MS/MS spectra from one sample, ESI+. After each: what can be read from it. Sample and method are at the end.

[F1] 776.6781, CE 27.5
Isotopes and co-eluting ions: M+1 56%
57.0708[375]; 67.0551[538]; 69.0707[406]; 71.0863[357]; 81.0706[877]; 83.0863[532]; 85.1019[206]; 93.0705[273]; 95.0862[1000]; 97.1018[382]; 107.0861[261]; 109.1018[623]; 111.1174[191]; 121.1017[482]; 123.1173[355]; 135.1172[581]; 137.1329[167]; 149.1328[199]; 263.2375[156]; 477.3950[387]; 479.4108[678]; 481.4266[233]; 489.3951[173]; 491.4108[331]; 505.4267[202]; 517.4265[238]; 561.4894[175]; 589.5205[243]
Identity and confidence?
Level 3: TG 45:3 | C48H86O6 | [M+NH4]+. Retention time: 16.9 min.
Peak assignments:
- 57.0708 C4H9+
- 67.0551 C5H7+
- 69.0707 C5H9+
- 71.0863 C5H11+
- 81.0706 C6H9+
- 83.0863 C6H11+
- 85.1019 C6H13+
- 93.0705 C7H9+
- 95.0862 C7H11+
- 97.1018 C7H13+
- 107.0861 C8H11+
- 109.1018 C8H13+
- 111.1174 C8H15+
- 263.2375 C18H31O+
- 477.3950 C30H53O4+
- 479.4108 C30H55O4+
- 481.4266 C30H57O4+
- 489.3951 C31H53O4+
- 491.4108 C31H55O4+
- 505.4267 C32H57O4+
- 517.4265 C33H57O4+
- 561.4894 C36H65O4+
- 589.5205 C38H69O4+

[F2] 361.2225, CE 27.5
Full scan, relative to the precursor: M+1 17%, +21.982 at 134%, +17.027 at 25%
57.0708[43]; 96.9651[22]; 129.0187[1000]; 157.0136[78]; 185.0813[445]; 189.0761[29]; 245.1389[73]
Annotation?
Level 2: Tributyl citrate | C18H32O7 | [M+H]+ | CCCCOC(=O)CC(O)(CC(=O)OCCCC)C(=O)OCCCC. Retention time: 16.9 min.
Peak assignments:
- 57.0708 C4H9+ from *CCCC
- 129.0187 C5H5O4+
- 157.0136 C6H5O5+
- 185.0813 C9H13O4+

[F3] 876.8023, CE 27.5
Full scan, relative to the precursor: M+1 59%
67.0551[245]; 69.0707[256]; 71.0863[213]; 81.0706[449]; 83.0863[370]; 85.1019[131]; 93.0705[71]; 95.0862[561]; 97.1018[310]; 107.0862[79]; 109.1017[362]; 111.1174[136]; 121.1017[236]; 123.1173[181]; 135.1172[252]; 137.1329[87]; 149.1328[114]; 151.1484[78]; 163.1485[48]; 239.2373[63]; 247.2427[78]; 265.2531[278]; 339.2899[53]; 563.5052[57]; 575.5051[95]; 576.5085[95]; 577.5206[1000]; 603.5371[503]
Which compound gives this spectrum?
[M+NH4]+ of TG 52:2, C55H102O6 (rule-based lipid annotation). Sum composition; the individual chains are not resolved. Retention time: 16.9 min.
Peak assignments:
- 67.0551 C5H7+
- 69.0707 C5H9+
- 71.0863 C5H11+
- 81.0706 C6H9+
- 83.0863 C6H11+
- 85.1019 C6H13+
- 93.0705 C7H9+
- 95.0862 C7H11+
- 97.1018 C7H13+
- 107.0862 C8H11+
- 109.1017 C8H13+
- 111.1174 C8H15+
- 151.1484 C11H19+
- 163.1485 C12H19+
- 239.2373 C16H31O+
- 247.2427 C18H31+
- 265.2531 C18H33O+
- 563.5052 C36H67O4+
- 575.5051 C37H67O4+
- 577.5206 C37H69O4+
- 603.5371 C39H71O4+

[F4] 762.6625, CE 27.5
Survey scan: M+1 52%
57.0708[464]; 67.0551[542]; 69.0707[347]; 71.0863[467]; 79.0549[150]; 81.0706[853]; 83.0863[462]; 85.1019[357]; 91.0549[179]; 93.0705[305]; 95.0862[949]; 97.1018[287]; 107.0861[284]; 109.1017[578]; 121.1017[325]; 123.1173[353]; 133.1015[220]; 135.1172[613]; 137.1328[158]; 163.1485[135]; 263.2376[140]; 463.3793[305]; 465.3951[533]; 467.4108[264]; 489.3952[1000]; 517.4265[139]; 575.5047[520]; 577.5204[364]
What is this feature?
Lipid: TG 44:3 (C47H84O6, [M+NH4]+). Retention time: 16.9 min.
Peak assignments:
- 57.0708 C4H9+
- 67.0551 C5H7+
- 69.0707 C5H9+
- 71.0863 C5H11+
- 79.0549 C6H7+
- 81.0706 C6H9+
- 83.0863 C6H11+
- 85.1019 C6H13+
- 91.0549 C7H7+
- 93.0705 C7H9+
- 95.0862 C7H11+
- 97.1018 C7H13+
- 107.0861 C8H11+
- 109.1017 C8H13+
- 133.1015 C10H13+
- 163.1485 C12H19+
- 263.2376 C18H31O+
- 463.3793 C29H51O4+
- 465.3951 C29H53O4+
- 467.4108 C29H55O4+
- 489.3952 C31H53O4+
- 517.4265 C33H57O4+
- 575.5047 C37H67O4+
- 577.5204 C37H69O4+

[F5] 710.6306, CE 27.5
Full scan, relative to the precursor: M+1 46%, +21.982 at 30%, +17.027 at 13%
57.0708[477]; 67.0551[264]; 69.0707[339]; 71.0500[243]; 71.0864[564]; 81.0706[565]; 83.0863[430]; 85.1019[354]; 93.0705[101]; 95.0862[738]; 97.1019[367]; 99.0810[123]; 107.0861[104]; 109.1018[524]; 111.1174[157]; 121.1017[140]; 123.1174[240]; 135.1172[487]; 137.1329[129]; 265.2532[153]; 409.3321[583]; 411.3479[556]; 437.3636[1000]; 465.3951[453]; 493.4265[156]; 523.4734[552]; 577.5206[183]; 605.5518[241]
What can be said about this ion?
[M+NH4]+ of TG 40:1, C43H80O6 (rule-based lipid annotation). Sum composition; the individual chains are not resolved. Retention time: 16.9 min.
Peak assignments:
- 57.0708 C4H9+
- 67.0551 C5H7+
- 69.0707 C5H9+
- 71.0500 C4H7O+
- 71.0864 C5H11+
- 81.0706 C6H9+
- 83.0863 C6H11+
- 85.1019 C6H13+
- 93.0705 C7H9+
- 95.0862 C7H11+
- 97.1019 C7H13+
- 99.0810 C6H11O+
- 107.0861 C8H11+
- 109.1018 C8H13+
- 111.1174 C8H15+
- 265.2532 C18H33O+
- 409.3321 C25H45O4+
- 411.3479 C25H47O4+
- 437.3636 C27H49O4+
- 465.3951 C29H53O4+
- 493.4265 C31H57O4+
- 523.4734 C33H63O4+
- 577.5206 C37H69O4+
- 605.5518 C39H73O4+

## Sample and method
Species: Homo sapiens
Mass spectrometer: Thermo Q Exactive Orbitrap
Clinical group: healthy
Extract: hexane phase (neutral lipids)
Material: adipose tissue
This injection: sample source: Abdominal WAT; chromatography: Reversed phase; Thermo Accucore C18 (150 x 2.1mm,2.6um); extraction phase: HEX
Data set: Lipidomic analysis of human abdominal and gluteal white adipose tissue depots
